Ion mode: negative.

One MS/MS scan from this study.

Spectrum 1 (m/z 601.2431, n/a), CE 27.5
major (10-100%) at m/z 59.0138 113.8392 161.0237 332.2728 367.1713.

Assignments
1 (601.2431): Unassigned.
